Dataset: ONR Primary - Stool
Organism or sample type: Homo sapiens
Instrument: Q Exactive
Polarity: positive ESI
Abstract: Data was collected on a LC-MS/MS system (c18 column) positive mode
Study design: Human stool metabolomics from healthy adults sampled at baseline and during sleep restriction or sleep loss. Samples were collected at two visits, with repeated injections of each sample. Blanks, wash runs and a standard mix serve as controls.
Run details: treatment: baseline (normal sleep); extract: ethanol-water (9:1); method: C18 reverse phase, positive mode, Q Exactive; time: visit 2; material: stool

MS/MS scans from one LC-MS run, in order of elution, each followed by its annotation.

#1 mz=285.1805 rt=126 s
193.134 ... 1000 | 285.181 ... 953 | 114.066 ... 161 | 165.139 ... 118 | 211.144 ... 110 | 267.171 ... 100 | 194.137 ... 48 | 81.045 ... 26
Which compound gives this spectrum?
C14H25N2O4+; most likely C14H24N2O4 as [M+H]+. No structure assigned. (p = 0.71).
Peak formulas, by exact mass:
  285.181 = C14H25N2O4+ (precursor)
  267.171 = C14H23N2O3+ (loss of H2O)
  211.144 = C11H19N2O2+ (loss of C3H6O2)
  193.134 = C11H17N2O+ (loss of C3H8O3)
  165.139 = C10H17N2+

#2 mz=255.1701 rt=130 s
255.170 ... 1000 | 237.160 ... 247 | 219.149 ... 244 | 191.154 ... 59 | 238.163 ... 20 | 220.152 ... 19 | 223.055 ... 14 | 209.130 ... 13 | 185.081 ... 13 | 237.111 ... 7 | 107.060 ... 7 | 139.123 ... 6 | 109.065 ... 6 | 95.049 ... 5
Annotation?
Ion formula C13H23N2O3+; adduct and structure open. (p = 0.98).
Peak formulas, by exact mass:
  255.170 = C13H23N2O3+ (precursor)
  237.160 = C13H21N2O2+ (loss of H2O)
  219.149 = C13H19N2O+ (loss of 2 H2O)
  191.154 = C12H19N2+ (loss of CH2O2 + H2O)

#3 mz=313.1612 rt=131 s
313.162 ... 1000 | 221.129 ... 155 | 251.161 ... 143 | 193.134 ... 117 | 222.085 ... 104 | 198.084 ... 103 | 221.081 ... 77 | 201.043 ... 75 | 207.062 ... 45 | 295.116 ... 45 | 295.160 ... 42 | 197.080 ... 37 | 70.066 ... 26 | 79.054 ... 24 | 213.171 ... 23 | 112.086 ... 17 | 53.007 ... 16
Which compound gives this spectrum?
No annotation.

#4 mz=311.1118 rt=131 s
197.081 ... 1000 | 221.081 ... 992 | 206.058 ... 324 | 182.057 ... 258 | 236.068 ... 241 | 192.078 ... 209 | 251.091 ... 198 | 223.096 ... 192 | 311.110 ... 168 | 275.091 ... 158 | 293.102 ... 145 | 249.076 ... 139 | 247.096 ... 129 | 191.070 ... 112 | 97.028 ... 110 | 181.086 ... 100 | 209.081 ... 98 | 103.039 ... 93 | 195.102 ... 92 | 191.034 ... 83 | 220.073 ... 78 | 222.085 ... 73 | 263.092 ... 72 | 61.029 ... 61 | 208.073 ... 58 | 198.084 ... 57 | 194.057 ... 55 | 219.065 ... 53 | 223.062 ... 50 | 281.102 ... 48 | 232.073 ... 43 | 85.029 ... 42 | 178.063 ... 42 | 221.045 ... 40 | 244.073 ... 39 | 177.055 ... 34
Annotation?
Ion formula C15H19O7+; adduct and structure open. (p = 0.99).
Peak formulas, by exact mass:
  311.110 = C15H19O7+ (precursor)
  293.102 = C15H17O6+ (loss of H2O)
  281.102 = C14H17O6+ (loss of CH2O)
  275.091 = C15H15O5+ (loss of 2 H2O)
  263.092 = C14H15O5+ (loss of CH4O2)
  251.091 = C13H15O5+ (loss of C2H4O2)
  249.076 = C13H13O5+ (loss of C2H6O2)
  247.096 = C14H15O4+ (loss of CH2O2 + H2O)
  236.068 = C12H12O5+•
  223.096 = C12H15O4+ (loss of C3H4O3)
  221.081 = C12H13O4+ (loss of C3H6O3)
  221.045 = C11H9O5+ (loss of C4H10O2)
  219.065 = C12H11O4+ (loss of C3H8O3)
  209.081 = C11H13O4+
  206.058 = C11H10O4+•
  197.081 = C10H13O4+
  195.102 = C11H15O3+
  192.078 = C11H12O3+•
  191.070 = C11H11O3+
  191.034 = C10H7O4+
  182.057 = C9H10O4+•
  181.086 = C10H13O3+
  103.039 = C4H7O3+
  97.028 = C5H5O2+
  85.029 = C4H5O2+
  61.029 = C2H5O2+

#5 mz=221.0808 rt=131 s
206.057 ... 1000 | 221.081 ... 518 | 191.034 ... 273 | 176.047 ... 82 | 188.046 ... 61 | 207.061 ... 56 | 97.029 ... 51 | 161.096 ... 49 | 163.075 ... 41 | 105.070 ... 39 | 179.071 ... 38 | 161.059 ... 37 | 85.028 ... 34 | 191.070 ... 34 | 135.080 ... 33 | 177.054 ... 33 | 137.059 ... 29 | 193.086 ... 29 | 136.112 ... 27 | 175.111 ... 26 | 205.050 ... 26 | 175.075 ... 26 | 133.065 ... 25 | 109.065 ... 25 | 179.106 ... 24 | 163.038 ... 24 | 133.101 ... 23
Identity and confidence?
Ion formula C12H13O4+; adduct and structure open. (p = 1.00).
Peak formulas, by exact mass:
  221.081 = C12H13O4+ (precursor)
  206.057 = C11H10O4+•
  191.034 = C10H7O4+ (loss of C2H6)
  163.075 = C10H11O2+ (loss of C2H2O2)
  97.029 = C5H5O2+

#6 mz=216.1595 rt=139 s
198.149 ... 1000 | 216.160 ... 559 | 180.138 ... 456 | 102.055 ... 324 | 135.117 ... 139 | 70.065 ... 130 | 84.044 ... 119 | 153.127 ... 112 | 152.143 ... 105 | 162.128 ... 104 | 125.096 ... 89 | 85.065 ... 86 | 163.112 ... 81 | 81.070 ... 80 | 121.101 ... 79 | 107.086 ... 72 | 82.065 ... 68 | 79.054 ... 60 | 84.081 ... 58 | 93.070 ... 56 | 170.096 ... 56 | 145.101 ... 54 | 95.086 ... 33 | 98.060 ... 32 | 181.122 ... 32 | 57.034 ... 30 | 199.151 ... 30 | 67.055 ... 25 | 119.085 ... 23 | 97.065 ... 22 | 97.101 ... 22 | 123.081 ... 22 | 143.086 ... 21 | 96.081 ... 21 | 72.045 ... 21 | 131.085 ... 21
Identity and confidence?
C11H22NO3+; most likely C11H21NO3 as [M+H]+. No structure assigned. (p = 0.71).
Peak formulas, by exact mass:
  216.160 = C11H22NO3+ (precursor)
  198.149 = C11H20NO2+ (loss of H2O)
  180.138 = C11H18NO+ (loss of 2 H2O)
  163.112 = C11H15O+ (loss of 2 H2O + NH3)
  162.128 = C11H16N+ (loss of 3 H2O)
  153.127 = C10H17O+ (loss of CH5NO2)
  152.143 = C10H18N+ (loss of CH2O2 + H2O)
  145.101 = C11H13+ (loss of H9NO3)
  135.117 = C10H15+ (loss of CH7NO3)
  125.096 = C8H13O+ (loss of C3H9NO2)
  107.086 = C8H11+
  102.055 = C4H8NO2+
  93.070 = C7H9+
  85.065 = C5H9O+
  84.081 = C5H10N+
  84.044 = C4H6NO+
  82.065 = C5H8N+
  81.070 = C6H9+
  79.054 = C6H7+
  70.065 = C4H8N+

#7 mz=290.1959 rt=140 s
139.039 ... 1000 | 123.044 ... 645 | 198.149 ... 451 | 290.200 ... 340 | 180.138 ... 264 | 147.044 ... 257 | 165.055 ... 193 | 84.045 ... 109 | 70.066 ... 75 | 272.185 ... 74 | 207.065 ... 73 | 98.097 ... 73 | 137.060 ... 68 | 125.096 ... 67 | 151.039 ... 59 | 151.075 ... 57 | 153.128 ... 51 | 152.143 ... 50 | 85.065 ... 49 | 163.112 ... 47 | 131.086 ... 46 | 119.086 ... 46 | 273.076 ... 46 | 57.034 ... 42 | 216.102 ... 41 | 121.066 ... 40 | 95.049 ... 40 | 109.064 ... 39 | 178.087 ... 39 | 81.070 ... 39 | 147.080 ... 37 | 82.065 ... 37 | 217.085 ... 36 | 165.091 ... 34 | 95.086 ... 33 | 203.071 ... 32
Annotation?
Ion formula C14H28NO5+; adduct and structure open. (p = 0.93).
Peak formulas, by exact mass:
  272.185 = C14H26NO4+ (loss of H2O)
  198.149 = C11H20NO2+ (loss of C3H8O3)
  180.138 = C11H18NO+
  163.112 = C11H15O+
  153.128 = C10H17O+
  152.143 = C10H18N+
  151.075 = C9H11O2+
  151.039 = C8H7O3+
  147.044 = C9H7O2+
  139.039 = C7H7O3+
  137.060 = C8H9O2+
  131.086 = C10H11+
  125.096 = C8H13O+
  123.044 = C7H7O2+
  121.066 = C8H9O+
  119.086 = C9H11+
  98.097 = C6H12N+
  95.049 = C6H7O+
  85.065 = C5H9O+
  84.045 = C4H6NO+
  70.066 = C4H8N+
  57.034 = C3H5O+

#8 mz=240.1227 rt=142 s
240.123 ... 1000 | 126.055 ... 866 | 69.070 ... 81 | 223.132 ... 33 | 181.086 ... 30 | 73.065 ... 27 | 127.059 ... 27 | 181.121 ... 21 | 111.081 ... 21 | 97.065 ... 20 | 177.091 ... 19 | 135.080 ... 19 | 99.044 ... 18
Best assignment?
Ion formula C12H18NO4+; adduct and structure open. (p = 1.00).
Peak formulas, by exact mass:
  240.123 = C12H18NO4+ (precursor)
  126.055 = C6H8NO2+
  69.070 = C5H9+

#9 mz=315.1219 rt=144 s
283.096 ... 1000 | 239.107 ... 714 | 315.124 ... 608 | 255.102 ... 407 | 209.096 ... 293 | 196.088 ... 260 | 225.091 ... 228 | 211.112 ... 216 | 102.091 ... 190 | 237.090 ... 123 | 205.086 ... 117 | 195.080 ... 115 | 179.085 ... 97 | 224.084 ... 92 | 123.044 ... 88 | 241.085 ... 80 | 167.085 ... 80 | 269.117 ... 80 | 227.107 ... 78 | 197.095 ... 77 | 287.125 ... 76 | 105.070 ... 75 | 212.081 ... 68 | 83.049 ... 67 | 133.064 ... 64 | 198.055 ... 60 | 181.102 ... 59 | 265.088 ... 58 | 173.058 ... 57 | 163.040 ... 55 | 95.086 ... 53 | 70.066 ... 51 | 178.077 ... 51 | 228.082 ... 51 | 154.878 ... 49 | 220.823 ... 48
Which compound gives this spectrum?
C18H19O5+; most likely C18H18O5 as [M+H]+. No structure assigned. (p = 0.79).
Peak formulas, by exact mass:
  315.124 = C18H19O5+ (precursor)
  283.096 = C17H15O4+ (loss of CH4O)
  269.117 = C17H17O3+ (loss of CH2O2)
  255.102 = C16H15O3+ (loss of C2H4O2)
  241.085 = C15H13O3+ (loss of C3H6O2)
  239.107 = C16H15O2+ (loss of C2H4O3)
  237.090 = C16H13O2+ (loss of C2H6O3)
  227.107 = C15H15O2+ (loss of C3H4O3)
  225.091 = C15H13O2+ (loss of C3H6O3)
  211.112 = C15H15O+
  209.096 = C15H13O+
  205.086 = C12H13O3+
  197.095 = C14H13O+
  196.088 = C14H12O+•
  195.080 = C14H11O+
  181.102 = C14H13+
  179.085 = C14H11+
  167.085 = C13H11+
  133.064 = C9H9O+
  123.044 = C7H7O2+
  105.070 = C8H9+
  95.086 = C7H11+
  83.049 = C5H7O+

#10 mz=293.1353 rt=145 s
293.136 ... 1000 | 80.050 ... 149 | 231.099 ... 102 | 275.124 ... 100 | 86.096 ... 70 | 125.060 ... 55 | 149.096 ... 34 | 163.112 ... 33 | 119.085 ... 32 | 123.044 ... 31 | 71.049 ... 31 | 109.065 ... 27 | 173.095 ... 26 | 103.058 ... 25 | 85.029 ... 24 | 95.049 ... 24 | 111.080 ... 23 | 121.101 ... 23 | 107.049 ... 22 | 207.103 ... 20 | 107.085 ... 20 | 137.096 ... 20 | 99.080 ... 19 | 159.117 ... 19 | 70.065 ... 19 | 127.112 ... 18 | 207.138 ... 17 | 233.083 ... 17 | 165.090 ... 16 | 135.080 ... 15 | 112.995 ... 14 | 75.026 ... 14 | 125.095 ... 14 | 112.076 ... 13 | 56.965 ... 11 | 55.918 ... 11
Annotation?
Ion C12H17N6O3+; neutral C12H16N6O3, RDBE 8; structure open.
Peak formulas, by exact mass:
  293.136 = C12H17N6O3+ (precursor)
  275.124 = C12H15N6O2+ (loss of H2O)
  231.099 = C10H11N6O+ (loss of C2H6O2)
  173.095 = C10H11N3+•
  165.090 = C8H11N3O+•
  127.112 = C8H15O+
  125.095 = C8H13O+
  125.060 = C7H9O2+
  123.044 = C7H7O2+
  112.076 = C6H10NO+
  111.080 = C7H11O+
  109.065 = C7H9O+
  107.085 = C8H11+
  107.049 = C7H7O+
  99.080 = C6H11O+
  95.049 = C6H7O+
  86.096 = C5H12N+
  85.029 = C4H5O2+
  80.050 = C5H6N+
  71.049 = C4H7O+
  70.065 = C4H8N+

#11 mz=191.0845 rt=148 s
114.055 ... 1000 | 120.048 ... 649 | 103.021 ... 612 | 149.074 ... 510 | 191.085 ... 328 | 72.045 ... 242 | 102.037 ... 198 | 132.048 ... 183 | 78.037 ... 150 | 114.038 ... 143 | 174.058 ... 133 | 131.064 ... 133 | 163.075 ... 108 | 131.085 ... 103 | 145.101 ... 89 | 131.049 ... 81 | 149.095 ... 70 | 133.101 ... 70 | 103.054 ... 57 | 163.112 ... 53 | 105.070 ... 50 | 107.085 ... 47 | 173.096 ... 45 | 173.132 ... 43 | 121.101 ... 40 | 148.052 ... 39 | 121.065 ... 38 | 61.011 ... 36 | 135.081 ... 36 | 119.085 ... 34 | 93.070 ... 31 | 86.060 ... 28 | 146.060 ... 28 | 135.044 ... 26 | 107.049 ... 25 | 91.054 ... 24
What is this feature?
C7H15N2O2S+; most likely C7H14N2O2S as [M+H]+. No structure assigned. (p = 0.88).
Peak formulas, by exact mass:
  191.085 = C7H15N2O2S+ (precursor)
  174.058 = C7H12NO2S+ (loss of NH3)
  149.074 = C5H13N2OS+ (loss of C2H2O)
  132.048 = C5H10NOS+ (loss of C2H5NO)
  131.064 = C5H11N2S+ (loss of C2H4O2)
  120.048 = C4H10NOS+ (loss of C3H5NO)
  114.055 = C5H8NO2+ (loss of C2H7NS)
  114.038 = C5H8NS+ (loss of C2H7NO2)
  103.021 = C4H7OS+ (loss of C3H8N2O)
  102.037 = C4H8NS+ (loss of C3H7NO2)
  78.037 = C2H8NS+
  72.045 = C3H6NO+
Possible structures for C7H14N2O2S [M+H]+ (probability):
  0.38 S-[2-(3-aminopropanoylamino)ethyl] ethanethioate, CC(=O)SCCNC(=O)CCN
  0.04 CC(=O)NCCC(=O)SCCN (in silico)
  0.58 not listed

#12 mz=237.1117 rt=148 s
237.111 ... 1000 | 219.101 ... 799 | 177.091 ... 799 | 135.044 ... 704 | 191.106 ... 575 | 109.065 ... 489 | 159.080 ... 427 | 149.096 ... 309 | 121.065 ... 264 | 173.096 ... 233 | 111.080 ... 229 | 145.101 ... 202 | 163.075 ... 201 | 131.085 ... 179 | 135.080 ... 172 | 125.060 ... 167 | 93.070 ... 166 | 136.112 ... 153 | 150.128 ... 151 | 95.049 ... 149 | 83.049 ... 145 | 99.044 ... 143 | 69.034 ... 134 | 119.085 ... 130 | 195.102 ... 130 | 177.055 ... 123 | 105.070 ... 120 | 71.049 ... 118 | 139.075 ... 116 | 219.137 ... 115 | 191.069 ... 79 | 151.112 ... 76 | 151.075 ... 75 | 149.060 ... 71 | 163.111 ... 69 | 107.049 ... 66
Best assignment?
Ion formula C13H17O4+; adduct and structure open. Another ion of the same compound would help confirm this. (p = 0.98).
Peak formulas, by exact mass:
  237.111 = C13H17O4+ (precursor)
  219.101 = C13H15O3+ (loss of H2O)
  195.102 = C11H15O3+ (loss of C2H2O)
  191.106 = C12H15O2+ (loss of CH2O2)
  191.069 = C11H11O3+ (loss of C2H6O)
  177.091 = C11H13O2+ (loss of C2H4O2)
  177.055 = C10H9O3+ (loss of C3H8O)
  173.096 = C12H13O+ (loss of CH2O2 + H2O)
  163.111 = C11H15O+ (loss of C2H2O3)
  163.075 = C10H11O2+ (loss of C3H6O2)
  159.080 = C11H11O+ (loss of C2H6O3)
  151.112 = C10H15O+ (loss of C3H2O3)
  151.075 = C9H11O2+ (loss of C4H6O2)
  149.096 = C10H13O+ (loss of C3H4O3)
  149.060 = C9H9O2+ (loss of C4H8O2)
  145.101 = C11H13+ (loss of C2H4O4)
  139.075 = C8H11O2+ (loss of C5H6O2)
  135.080 = C9H11O+
  135.044 = C8H7O2+
  131.085 = C10H11+
  125.060 = C7H9O2+
  121.065 = C8H9O+
  119.085 = C9H11+
  111.080 = C7H11O+
  109.065 = C7H9O+
  107.049 = C7H7O+
  105.070 = C8H9+
  99.044 = C5H7O2+
  95.049 = C6H7O+
  93.070 = C7H9+
  83.049 = C5H7O+
  71.049 = C4H7O+
  69.034 = C4H5O+

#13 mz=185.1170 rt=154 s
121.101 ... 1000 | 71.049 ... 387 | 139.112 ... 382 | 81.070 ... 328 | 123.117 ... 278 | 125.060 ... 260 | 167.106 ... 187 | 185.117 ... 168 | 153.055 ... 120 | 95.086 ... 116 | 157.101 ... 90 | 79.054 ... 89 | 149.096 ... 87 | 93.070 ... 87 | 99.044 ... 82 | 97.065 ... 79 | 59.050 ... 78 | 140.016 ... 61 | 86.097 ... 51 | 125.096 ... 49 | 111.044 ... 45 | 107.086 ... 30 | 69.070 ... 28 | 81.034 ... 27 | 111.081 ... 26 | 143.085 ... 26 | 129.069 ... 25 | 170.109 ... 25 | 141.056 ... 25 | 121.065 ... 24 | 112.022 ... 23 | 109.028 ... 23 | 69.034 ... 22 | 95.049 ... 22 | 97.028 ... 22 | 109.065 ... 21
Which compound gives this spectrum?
Ion formula C10H17O3+; adduct and structure open. (p = 1.00).
Peak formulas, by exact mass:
  185.117 = C10H17O3+ (precursor)
  167.106 = C10H15O2+ (loss of H2O)
  149.096 = C10H13O+ (loss of 2 H2O)
  139.112 = C9H15O+ (loss of CH2O2)
  125.096 = C8H13O+ (loss of C2H4O2)
  125.060 = C7H9O2+ (loss of C3H8O)
  123.117 = C9H15+ (loss of CH2O3)
  111.044 = C6H7O2+ (loss of C4H10O)
  99.044 = C5H7O2+ (loss of C5H10O)
  97.065 = C6H9O+ (loss of C4H8O2)
  95.086 = C7H11+ (loss of C3H6O3)
  93.070 = C7H9+ (loss of C3H8O3)
  81.070 = C6H9+
  79.054 = C6H7+
  71.049 = C4H7O+
  59.050 = C3H7O+

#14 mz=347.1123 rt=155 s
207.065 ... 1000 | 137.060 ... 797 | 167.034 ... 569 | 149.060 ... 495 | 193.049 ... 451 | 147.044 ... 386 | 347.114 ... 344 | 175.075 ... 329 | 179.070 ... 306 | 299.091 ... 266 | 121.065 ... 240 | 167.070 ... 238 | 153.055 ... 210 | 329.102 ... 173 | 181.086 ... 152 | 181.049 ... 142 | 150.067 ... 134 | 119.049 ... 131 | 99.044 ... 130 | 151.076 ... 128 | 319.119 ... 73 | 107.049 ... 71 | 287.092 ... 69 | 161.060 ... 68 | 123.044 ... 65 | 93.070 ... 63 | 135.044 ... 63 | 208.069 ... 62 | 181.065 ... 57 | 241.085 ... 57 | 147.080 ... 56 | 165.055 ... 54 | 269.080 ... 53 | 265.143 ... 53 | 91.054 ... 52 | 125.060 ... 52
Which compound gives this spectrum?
Ion formula C18H19O7+; adduct and structure open. (p = 1.00).
Peak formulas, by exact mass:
  347.114 = C18H19O7+ (precursor)
  329.102 = C18H17O6+ (loss of H2O)
  319.119 = C17H19O6+ (loss of CO)
  299.091 = C17H15O5+ (loss of CH4O2)
  287.092 = C16H15O5+ (loss of C2H4O2)
  241.085 = C15H13O3+
  207.065 = C11H11O4+
  193.049 = C10H9O4+
  181.086 = C10H13O3+
  181.065 = C13H9O+
  181.049 = C9H9O4+
  179.070 = C10H11O3+
  175.075 = C11H11O2+
  167.070 = C9H11O3+
  167.034 = C8H7O4+
  165.055 = C9H9O3+
  161.060 = C10H9O2+
  153.055 = C8H9O3+
  151.076 = C9H11O2+
  150.067 = C9H10O2+•
  149.060 = C9H9O2+
  147.080 = C10H11O+
  147.044 = C9H7O2+
  137.060 = C8H9O2+
  135.044 = C8H7O2+
  125.060 = C7H9O2+
  123.044 = C7H7O2+
  121.065 = C8H9O+
  119.049 = C8H7O+
  107.049 = C7H7O+
  99.044 = C5H7O2+
  93.070 = C7H9+
  91.054 = C7H7+
Possible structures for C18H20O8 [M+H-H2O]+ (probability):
  0.10 guaiacylglycerol-beta-vanillic acid ether, COc1cc(C(O)C(CO)Oc2ccc(C(=O)O)cc2OC)ccc1O
  0.90 not listed

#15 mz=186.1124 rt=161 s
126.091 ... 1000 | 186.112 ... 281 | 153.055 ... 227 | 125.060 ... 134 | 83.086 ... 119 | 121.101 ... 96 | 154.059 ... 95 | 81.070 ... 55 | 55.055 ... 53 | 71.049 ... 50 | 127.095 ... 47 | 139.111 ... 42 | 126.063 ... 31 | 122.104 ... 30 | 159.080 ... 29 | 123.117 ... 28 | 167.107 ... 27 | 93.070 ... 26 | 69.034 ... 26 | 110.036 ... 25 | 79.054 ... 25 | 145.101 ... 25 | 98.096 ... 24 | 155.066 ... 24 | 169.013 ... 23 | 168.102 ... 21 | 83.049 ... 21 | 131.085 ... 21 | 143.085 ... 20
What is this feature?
Ion formula C9H16NO3+; adduct and structure open. (p = 0.99).
Peak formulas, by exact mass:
  186.112 = C9H16NO3+ (precursor)
  126.091 = C7H12NO+ (loss of C2H4O2)
  125.060 = C7H9O2+ (loss of C2H7NO)
  83.086 = C6H11+
  81.070 = C6H9+
  71.049 = C4H7O+
  55.055 = C4H7+

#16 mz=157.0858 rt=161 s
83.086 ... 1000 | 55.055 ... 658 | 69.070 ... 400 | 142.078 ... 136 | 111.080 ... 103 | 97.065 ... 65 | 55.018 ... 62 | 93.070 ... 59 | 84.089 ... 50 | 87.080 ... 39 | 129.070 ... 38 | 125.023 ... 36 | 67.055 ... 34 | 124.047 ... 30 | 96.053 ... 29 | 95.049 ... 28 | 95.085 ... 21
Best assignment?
Ion formula C8H13O3+; adduct and structure open. (p = 1.00).
Peak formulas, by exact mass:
  111.080 = C7H11O+ (loss of CH2O2)
  97.065 = C6H9O+ (loss of C2H4O2)
  93.070 = C7H9+ (loss of CH2O2 + H2O)
  83.086 = C6H11+ (loss of C2H2O3)
  69.070 = C5H9+ (loss of C3H4O3)
  55.055 = C4H7+
  55.018 = C3H3O+

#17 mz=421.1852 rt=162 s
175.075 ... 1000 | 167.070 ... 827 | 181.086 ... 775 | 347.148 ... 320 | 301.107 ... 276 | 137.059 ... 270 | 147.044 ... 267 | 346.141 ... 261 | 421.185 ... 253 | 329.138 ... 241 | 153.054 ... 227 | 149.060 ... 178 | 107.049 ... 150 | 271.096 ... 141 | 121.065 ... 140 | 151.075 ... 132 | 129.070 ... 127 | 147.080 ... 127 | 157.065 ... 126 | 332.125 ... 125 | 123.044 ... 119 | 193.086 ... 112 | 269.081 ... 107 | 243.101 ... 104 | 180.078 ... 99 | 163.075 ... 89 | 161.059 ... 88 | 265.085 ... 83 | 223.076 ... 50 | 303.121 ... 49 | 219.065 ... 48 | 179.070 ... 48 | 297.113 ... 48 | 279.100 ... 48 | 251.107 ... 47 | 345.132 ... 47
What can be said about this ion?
C22H29O8+; most likely C22H28O8 as [M+H]+. No structure assigned. (p = 0.84).
Peak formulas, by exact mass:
  421.185 = C22H29O8+ (precursor)
  347.148 = C19H23O6+ (loss of C3H6O2)
  346.141 = C19H22O6+•
  332.125 = C18H20O6+•
  329.138 = C19H21O5+ (loss of C3H8O3)
  301.107 = C17H17O5+
  271.096 = C16H15O4+
  243.101 = C15H15O3+
  223.076 = C15H11O2+
  219.065 = C12H11O4+
  193.086 = C11H13O3+
  181.086 = C10H13O3+
  179.070 = C10H11O3+
  175.075 = C11H11O2+
  167.070 = C9H11O3+
  163.075 = C10H11O2+
  161.059 = C10H9O2+
  157.065 = C11H9O+
  153.054 = C8H9O3+
  151.075 = C9H11O2+
  149.060 = C9H9O2+
  147.080 = C10H11O+
  147.044 = C9H7O2+
  137.059 = C8H9O2+
  129.070 = C10H9+
  123.044 = C7H7O2+
  121.065 = C8H9O+
  107.049 = C7H7O+

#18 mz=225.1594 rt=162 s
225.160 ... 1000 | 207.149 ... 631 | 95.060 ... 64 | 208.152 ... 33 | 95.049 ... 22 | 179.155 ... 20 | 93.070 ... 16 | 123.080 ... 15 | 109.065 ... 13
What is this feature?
C12H21N2O2+; most likely C12H20N2O2 as [M+H]+. No structure assigned. (p = 0.94).
Peak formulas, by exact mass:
  225.160 = C12H21N2O2+ (precursor)
  207.149 = C12H19N2O+ (loss of H2O)
  95.060 = C5H7N2+
Possible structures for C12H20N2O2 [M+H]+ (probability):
  0.15 8-(1-methylimidazol-2-yl)octanoic acid, Cn1ccnc1CCCCCCCC(=O)O
  0.85 not listed
